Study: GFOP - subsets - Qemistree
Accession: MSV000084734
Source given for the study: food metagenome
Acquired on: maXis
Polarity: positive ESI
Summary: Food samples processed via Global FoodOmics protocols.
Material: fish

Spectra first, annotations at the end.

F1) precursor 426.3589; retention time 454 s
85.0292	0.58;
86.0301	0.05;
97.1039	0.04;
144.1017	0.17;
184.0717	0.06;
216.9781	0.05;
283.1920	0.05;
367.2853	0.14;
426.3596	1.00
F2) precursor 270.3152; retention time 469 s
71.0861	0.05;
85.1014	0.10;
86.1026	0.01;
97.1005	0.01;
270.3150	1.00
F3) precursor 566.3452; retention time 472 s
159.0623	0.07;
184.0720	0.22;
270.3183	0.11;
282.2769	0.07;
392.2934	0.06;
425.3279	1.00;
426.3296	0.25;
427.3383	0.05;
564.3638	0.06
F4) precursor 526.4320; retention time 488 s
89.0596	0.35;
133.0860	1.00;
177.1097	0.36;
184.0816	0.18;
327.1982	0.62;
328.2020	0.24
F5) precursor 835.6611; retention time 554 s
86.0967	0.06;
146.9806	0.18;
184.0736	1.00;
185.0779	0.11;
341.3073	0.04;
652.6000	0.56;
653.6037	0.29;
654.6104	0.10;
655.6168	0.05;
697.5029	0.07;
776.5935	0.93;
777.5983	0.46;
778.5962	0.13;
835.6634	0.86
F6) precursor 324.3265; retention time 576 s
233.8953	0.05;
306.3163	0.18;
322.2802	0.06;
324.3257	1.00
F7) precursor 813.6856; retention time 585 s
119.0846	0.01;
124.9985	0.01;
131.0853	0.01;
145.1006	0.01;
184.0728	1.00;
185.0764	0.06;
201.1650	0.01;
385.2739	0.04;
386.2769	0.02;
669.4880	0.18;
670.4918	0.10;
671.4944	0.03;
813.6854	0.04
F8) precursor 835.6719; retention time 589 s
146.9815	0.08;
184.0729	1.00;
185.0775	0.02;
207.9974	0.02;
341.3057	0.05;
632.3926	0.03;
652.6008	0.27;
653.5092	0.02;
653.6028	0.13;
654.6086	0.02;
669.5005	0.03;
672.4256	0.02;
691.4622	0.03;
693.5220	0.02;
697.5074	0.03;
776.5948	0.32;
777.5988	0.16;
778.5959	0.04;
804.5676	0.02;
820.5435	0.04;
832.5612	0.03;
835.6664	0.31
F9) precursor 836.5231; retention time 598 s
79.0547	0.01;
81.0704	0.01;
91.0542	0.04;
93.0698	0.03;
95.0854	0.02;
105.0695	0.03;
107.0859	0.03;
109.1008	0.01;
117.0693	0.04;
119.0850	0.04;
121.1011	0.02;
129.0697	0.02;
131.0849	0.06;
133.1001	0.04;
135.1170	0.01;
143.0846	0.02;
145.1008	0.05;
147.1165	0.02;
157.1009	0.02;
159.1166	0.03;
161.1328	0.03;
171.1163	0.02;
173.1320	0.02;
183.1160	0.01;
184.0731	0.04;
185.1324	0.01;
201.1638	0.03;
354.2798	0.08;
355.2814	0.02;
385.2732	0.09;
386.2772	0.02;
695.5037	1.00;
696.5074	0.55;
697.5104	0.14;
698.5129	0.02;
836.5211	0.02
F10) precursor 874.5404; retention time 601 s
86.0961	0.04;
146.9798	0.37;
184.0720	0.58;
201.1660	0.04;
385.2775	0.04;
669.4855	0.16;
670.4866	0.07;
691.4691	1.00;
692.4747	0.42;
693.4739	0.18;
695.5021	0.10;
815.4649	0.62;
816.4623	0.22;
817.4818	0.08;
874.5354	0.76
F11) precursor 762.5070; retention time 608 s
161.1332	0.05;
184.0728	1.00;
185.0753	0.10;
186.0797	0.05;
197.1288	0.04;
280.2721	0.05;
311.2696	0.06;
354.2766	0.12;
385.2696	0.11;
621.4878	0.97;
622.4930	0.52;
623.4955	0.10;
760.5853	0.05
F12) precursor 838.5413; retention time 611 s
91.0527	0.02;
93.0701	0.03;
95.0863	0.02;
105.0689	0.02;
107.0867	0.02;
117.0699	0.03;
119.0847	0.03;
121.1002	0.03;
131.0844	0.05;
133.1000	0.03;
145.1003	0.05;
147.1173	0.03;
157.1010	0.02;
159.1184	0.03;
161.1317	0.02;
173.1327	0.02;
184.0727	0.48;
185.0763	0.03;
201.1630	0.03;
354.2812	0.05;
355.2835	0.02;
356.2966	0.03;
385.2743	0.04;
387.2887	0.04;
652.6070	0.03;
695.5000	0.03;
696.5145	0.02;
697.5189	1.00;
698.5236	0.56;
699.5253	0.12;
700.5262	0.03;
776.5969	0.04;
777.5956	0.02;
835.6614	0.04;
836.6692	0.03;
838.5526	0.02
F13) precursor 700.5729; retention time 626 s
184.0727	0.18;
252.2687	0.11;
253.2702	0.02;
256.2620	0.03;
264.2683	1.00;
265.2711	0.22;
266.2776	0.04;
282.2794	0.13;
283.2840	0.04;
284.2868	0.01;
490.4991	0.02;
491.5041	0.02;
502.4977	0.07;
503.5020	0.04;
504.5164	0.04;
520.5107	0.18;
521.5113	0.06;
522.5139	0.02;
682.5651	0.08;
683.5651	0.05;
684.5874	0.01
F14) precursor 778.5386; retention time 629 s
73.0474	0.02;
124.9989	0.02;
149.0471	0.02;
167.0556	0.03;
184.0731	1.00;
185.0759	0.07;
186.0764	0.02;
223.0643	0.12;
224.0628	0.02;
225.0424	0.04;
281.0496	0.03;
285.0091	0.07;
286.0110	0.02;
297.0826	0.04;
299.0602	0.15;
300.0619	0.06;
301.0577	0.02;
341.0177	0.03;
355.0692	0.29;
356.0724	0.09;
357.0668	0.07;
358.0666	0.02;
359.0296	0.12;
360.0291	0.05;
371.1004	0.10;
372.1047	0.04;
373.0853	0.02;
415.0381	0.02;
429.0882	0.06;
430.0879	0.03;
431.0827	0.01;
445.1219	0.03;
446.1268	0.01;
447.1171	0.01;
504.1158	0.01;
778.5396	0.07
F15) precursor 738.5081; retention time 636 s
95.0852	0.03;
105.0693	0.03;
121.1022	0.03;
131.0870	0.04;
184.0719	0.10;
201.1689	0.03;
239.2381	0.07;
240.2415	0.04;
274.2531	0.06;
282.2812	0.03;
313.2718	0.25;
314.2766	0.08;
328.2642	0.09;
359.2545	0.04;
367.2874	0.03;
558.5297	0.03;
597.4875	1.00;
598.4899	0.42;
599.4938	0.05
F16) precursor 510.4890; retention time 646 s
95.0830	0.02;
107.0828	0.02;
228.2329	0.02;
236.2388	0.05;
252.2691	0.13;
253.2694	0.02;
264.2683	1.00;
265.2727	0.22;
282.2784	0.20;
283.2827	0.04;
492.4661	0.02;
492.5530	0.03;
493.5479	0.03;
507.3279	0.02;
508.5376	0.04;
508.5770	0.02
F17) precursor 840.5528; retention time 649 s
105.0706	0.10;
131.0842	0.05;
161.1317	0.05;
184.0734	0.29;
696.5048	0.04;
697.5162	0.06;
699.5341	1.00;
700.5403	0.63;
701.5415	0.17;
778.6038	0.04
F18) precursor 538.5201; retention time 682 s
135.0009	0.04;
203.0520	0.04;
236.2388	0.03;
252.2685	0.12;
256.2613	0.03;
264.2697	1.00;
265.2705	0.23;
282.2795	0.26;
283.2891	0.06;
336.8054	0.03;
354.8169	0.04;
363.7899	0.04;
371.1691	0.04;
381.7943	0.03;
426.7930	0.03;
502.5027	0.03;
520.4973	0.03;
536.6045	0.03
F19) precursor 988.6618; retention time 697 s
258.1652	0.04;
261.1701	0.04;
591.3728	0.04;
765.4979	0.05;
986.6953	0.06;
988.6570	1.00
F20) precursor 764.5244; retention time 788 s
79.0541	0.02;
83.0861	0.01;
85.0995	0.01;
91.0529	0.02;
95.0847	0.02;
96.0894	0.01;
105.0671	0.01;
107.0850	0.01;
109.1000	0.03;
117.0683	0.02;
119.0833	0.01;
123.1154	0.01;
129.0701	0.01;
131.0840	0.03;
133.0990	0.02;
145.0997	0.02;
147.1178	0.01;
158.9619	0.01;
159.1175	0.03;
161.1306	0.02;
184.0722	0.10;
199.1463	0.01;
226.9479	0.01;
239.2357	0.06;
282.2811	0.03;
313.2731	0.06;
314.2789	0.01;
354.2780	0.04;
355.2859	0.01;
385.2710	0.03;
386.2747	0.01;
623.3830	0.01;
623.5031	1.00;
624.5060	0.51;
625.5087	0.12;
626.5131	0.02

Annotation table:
F1 (426.3589): Lipid: CAR 18:1 (C25H47NO4, [M+H]+).
Peaks: 85.0292 C4H5O2+ | 144.1017 C7H14NO2+ | 367.2853 C22H39O4+ (C3H9N lost) | 426.3596 precursor
F2 (270.3152): The ion is C18H40N+. Class: Organonitrogen compounds.
Peaks: 71.0861 C5H11+ | 85.1014 C6H13+ | 97.1005 C7H13+ | 270.3150 precursor
F3 (566.3452): The ion is C27H53NO9P+. Class: Glycerophospholipids. Estimated probability 0.98.
Peaks: 282.2769 C18H36NO+ | 392.2934 C20H43NO4P+ | 425.3279 C25H45O5+ | 427.3383 C25H47O5+
F4 (526.4320): Ion C27H60NO8+, likely [M+NH4]+ of C27H56O8; structure open. Class: Organooxygen compounds. Estimated probability 0.95.
Ranked candidates for C27H56O8 [M+NH4]+: 19% CCCCCCCCCCCCCOCCOCCOCCOCCOCCOCCOCCO | 10% CCCCCCCCCCCC(C)OCCOCCOCCOCCOCCOCCOCCO (in silico) | 71% none of these
F5 (835.6611): The ion is C47H93N2NaO6P+. Class: Sphingolipids. Estimated probability 1.00.
Peaks: 86.0967 C5H12N+ | 776.5935 C44H84NNaO6P+ (C3H9N lost) | 835.6634 precursor
F6 (324.3265): The ion is C21H42NO+.
Ranked candidates for C21H41NO [M+H]+: 6% CC(C)CCCC(C)C1CCC2(C)C(O)C(N(C)C)CCC12C | 4% CCNC1CCC2(C)C(C(C)CCCC(C)C)CCC2(C)C1O | 90% none of these
Peaks: 306.3163 C21H40N+ (H2O lost) | 324.3257 precursor
F7 (813.6856): Lipid: SM 42:2;O2 (C47H93N2O6P, [M+H]+). Only the total of carbons and double bonds is known.
F8 (835.6719): The ion is C47H93N2NaO6P+. Class: Sphingolipids.
Peaks: 146.9815 C2H5NaO4P+ | 776.5948 C44H84NNaO6P+ (C3H9N lost) | 835.6664 precursor
F9 (836.5231): Fragments are those of a phosphatidylethanolamine. Mass fits PE 44:12, C49H74NO8P, as [M+H]+.
Peaks: 131.0849 C10H11+ | 133.1001 C10H13+ | 145.1008 C11H13+ | 354.2798 C24H36NO+ | 385.2732 C25H37O3+ | 695.5037 C47H67O4+ | 696.5074 C43H71NO4P+ | 836.5211 precursor
F10 (874.5404): Lipid PC 42:11 (C50H78NO8P, [M+Na]+); chains and positions are not fixed.
Peaks: 86.0961 C5H12N+ | 815.4649 C47H69NaO8P+ (C3H9N lost) | 874.5354 precursor
F11 (762.5070): The ion is C43H73NO8P+. Class: Glycerophospholipids.
Peaks: 161.1332 C12H17+ | 197.1288 C8H22O3P+ | 385.2696 C18H42O6P+ | 621.4878 C41H65O4+ | 622.4930 C37H69NO4P+
F12 (838.5413): The ion is C49H77NO8P+. Class: Glycerophospholipids.
Peaks: 131.0844 C10H11+ | 145.1003 C11H13+ | 385.2743 C25H37O3+ | 387.2887 C25H39O3+ | 697.5189 C47H69O4+ | 698.5236 C43H73NO4P+
F13 (700.5729): Head-group and chain ions give hexosylceramide: HexCer 18:1;O2/16:0, C40H77NO8, [M+H]+.
Peaks: 252.2687 C17H34N+ | 264.2683 C18H34N+ | 282.2794 C18H36NO+ | 502.4977 C34H64NO+ | 520.5107 C34H66NO2+
F14 (778.5386): Lipid: PC 36:6 (C44H76NO8P, [M+H]+).
F15 (738.5081): The ion is C41H73NO8P+. Class: Glycerophospholipids.
Peaks: 274.2531 C19H32N+ | 313.2718 C19H37O3+ | 328.2642 C22H34NO+ | 597.4875 C39H65O4+
F16 (510.4890): Level 3: Cer 18:1;O2/14:0 | C32H63NO3 | [M+H]+.
Peaks: 252.2691 C17H34N+ | 264.2683 C18H34N+ | 282.2784 C18H36NO+
F17 (840.5528): The ion is C49H79NO8P+. Class: Glycerophospholipids. Estimated probability 0.99.
Peaks: 105.0706 C8H9+ | 131.0842 C10H11+ | 161.1317 C12H17+ | 699.5341 C47H71O4+ | 700.5403 C43H75NO4P+
F18 (538.5201): Level 3: Cer 18:1;O2/16:0 | C34H67NO3 | [M+H]+. Double-bond positions are not determined.
Peaks: 252.2685 C17H34N+ | 264.2697 C18H34N+ | 282.2795 C18H36NO+
F19 (988.6618): Not annotated.
F20 (764.5244): The ion is C43H75NO8P+. Class: Glycerophospholipids.
Peaks: 239.2357 C16H31O+ | 313.2731 C19H37O3+ | 623.5031 C41H67O4+
